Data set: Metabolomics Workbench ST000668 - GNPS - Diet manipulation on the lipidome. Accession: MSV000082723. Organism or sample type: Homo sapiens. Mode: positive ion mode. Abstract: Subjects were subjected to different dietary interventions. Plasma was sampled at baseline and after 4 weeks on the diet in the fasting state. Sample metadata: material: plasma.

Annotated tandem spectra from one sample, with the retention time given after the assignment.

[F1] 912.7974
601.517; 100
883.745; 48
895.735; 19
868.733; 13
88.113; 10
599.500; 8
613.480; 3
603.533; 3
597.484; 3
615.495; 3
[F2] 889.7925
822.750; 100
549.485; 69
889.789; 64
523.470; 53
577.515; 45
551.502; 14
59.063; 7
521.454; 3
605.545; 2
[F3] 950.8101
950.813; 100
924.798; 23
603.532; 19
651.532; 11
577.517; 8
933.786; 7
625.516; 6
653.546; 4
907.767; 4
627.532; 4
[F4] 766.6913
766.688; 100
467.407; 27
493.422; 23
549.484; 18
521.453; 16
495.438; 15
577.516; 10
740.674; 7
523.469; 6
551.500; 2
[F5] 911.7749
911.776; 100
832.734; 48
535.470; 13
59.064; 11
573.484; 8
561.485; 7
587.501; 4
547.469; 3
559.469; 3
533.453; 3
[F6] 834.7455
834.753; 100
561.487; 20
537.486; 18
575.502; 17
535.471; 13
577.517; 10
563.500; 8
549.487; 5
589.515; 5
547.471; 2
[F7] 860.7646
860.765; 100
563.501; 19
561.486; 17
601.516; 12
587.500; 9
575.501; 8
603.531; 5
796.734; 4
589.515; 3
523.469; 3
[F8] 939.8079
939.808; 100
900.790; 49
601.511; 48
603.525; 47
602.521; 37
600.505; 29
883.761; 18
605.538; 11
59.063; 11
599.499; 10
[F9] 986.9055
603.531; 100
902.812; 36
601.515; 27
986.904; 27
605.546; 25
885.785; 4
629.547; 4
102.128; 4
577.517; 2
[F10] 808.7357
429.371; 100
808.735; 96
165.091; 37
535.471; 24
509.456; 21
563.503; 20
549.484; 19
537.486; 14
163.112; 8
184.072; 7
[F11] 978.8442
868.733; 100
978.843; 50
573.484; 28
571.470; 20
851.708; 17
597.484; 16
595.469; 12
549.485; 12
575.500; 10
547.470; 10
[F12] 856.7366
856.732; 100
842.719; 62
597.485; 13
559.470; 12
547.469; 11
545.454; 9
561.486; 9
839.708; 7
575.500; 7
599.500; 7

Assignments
F1 (912.7974): Ion C58H106NO6+, likely [M+NH4]+ of C58H102O6; structure open. Elutes at 9.8 min.
Assigned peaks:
- m/z 599.500 C39H67O4+
- m/z 601.517 C39H69O4+
- m/z 868.733 C55H98NO6+ (loss of C3H8)
F2 (889.7925): The ion is C55H105N2O6+. Another ion of the same compound would help confirm this. Elutes at 10.4 min.
Assigned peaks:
- m/z 523.470 C33H63O4+
- m/z 551.502 C35H67O4+
- m/z 822.750 C51H100NO6+ (loss of C4H5N)
- m/z 889.789 C55H105N2O6+ (precursor)
F3 (950.8101): The ion is C61H108NO6+. Class: Glycerolipids. Elutes at 10.5 min.
Assigned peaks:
- m/z 577.517 C37H69O4+
- m/z 603.532 C39H71O4+
- m/z 625.516 C41H69O4+
- m/z 627.532 C41H71O4+
- m/z 651.532 C43H71O4+
- m/z 653.546 C43H73O4+
- m/z 907.767 C58H101NO6+•
- m/z 924.798 C59H106NO6+ (loss of C2H2)
- m/z 933.786 C61H105O6+ (loss of NH3)
- m/z 950.813 C61H108NO6+ (precursor)
F4 (766.6913): The ion is C47H92NO6+. Class: Glycerolipids. Estimated probability 1.00. Elutes at 9.9 min.
Assigned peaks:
- m/z 467.407 C29H55O4+
- m/z 493.422 C31H57O4+
- m/z 495.438 C31H59O4+
- m/z 521.453 C33H61O4+
- m/z 523.469 C33H63O4+
- m/z 549.484 C35H65O4+
- m/z 551.500 C35H67O4+
- m/z 577.516 C37H69O4+
- m/z 740.674 C45H90NO6+ (loss of C2H2)
- m/z 766.688 C47H92NO6+ (precursor)
F5 (911.7749): The ion is C57H103N2O6+. Another ion of the same compound would help confirm this. Elutes at 10.1 min.
Assigned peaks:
- m/z 832.734 C52H98NO6+ (loss of C5H5N)
- m/z 911.776 C57H103N2O6+ (precursor)
F6 (834.7455): Ion C52H100NO6+, likely [M+NH4]+ of C52H96O6; structure open. Elutes at 10.3 min.
Assigned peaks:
- m/z 535.471 C34H63O4+
- m/z 537.486 C34H65O4+
- m/z 547.471 C35H63O4+
- m/z 549.487 C35H65O4+
- m/z 561.487 C36H65O4+
- m/z 563.500 C36H67O4+
- m/z 575.502 C37H67O4+
- m/z 577.517 C37H69O4+
- m/z 589.515 C38H69O4+
- m/z 834.753 C52H100NO6+ (precursor)
F7 (860.7646): The ion is C54H102NO6+. Estimated probability 1.00. Elutes at 10.4 min.
Assigned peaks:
- m/z 523.469 C33H63O4+
- m/z 561.486 C36H65O4+
- m/z 563.501 C36H67O4+
- m/z 575.501 C37H67O4+
- m/z 587.500 C38H67O4+
- m/z 589.515 C38H69O4+
- m/z 601.516 C39H69O4+
- m/z 603.531 C39H71O4+
- m/z 796.734 C49H98NO6+ (loss of C5H4)
- m/z 860.765 C54H102NO6+ (precursor)
F8 (939.8079): The ion is C59H107N2O6+. Another ion of the same compound would help confirm this. Elutes at 10.3 min.
Assigned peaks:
- m/z 601.511 C34H69N2O6+
- m/z 603.525 C38H69NO4+•
- m/z 605.538 C41H69N2O+
- m/z 900.790 C56H104N2O6+•
- m/z 939.808 C59H107N2O6+ (precursor)
F9 (986.9055): The ion is C63H120NO6+. Elutes at 10.7 min.
Assigned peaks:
- m/z 601.515 C39H69O4+
- m/z 603.531 C39H71O4+
- m/z 605.546 C39H73O4+
- m/z 629.547 C41H73O4+
- m/z 885.785 C57H105O6+
- m/z 902.812 C57H108NO6+ (loss of C6H12)
- m/z 986.904 C63H120NO6+ (precursor)
F10 (808.7357): Level 3: TG 47:1 | C50H94O6 | [M+NH4]+. Elutes at 10.2 min.
Assigned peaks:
- m/z 163.112 C11H15O+
- m/z 165.091 C10H13O2+
- m/z 429.371 C29H49O2+
- m/z 509.456 C32H61O4+
- m/z 535.471 C34H63O4+
- m/z 537.486 C34H65O4+
- m/z 549.484 C35H65O4+
- m/z 563.503 C36H67O4+
- m/z 808.735 C50H98NO6+ (precursor)
F11 (978.8442): The ion is C63H112NO6+. Estimated probability 0.98. Elutes at 10.0 min.
Assigned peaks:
- m/z 547.470 C35H63O4+
- m/z 549.485 C35H65O4+
- m/z 571.470 C37H63O4+
- m/z 573.484 C37H65O4+
- m/z 575.500 C37H67O4+
- m/z 595.469 C39H63O4+
- m/z 597.484 C39H65O4+
- m/z 851.708 C55H95O6+
- m/z 868.733 C55H98NO6+
- m/z 978.843 C63H112NO6+ (precursor)
F12 (856.7366): The ion is C54H98NO6+. Estimated probability 0.99. Elutes at 9.9 min.
Assigned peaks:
- m/z 545.454 C35H61O4+
- m/z 547.469 C35H63O4+
- m/z 559.470 C36H63O4+
- m/z 561.486 C36H65O4+
- m/z 575.500 C37H67O4+
- m/z 597.485 C39H65O4+
- m/z 599.500 C39H67O4+
- m/z 839.708 C54H95O6+ (loss of NH3)
- m/z 842.719 C53H96NO6+ (loss of CH2)
- m/z 856.732 C54H98NO6+ (precursor)
